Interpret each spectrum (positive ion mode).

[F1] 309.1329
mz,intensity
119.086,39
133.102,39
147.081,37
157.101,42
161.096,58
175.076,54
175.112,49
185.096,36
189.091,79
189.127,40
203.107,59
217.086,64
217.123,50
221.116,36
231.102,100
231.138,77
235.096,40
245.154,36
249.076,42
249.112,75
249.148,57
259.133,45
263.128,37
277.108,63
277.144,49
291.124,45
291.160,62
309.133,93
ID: Ion formula C16H21O6+; adduct and structure open. Retention 258 s.

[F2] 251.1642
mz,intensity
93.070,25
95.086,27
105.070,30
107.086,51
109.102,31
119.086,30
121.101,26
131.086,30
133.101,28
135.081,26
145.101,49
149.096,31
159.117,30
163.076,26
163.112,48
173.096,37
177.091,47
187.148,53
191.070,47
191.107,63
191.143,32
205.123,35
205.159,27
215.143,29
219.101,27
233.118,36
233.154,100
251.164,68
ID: Likely formula C15H22O3 ([M+H]+, ion C15H23O3+). Retention 259 s.

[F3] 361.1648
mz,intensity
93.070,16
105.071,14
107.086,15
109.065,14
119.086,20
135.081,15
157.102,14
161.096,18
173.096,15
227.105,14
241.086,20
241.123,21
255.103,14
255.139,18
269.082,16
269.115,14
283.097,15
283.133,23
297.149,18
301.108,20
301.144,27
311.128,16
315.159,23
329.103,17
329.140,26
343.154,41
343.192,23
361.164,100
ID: Ion formula C20H25O6+; adduct and structure open. Retention 257 s.

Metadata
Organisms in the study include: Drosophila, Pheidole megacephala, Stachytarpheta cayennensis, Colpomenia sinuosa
Instrument: Q Exactive
Method: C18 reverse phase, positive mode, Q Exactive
Latitude and longitude as deposited: 21.62 N, 158.02 W
Material: seawater dissolved organic matter
Extract: methanol (100%)
Title: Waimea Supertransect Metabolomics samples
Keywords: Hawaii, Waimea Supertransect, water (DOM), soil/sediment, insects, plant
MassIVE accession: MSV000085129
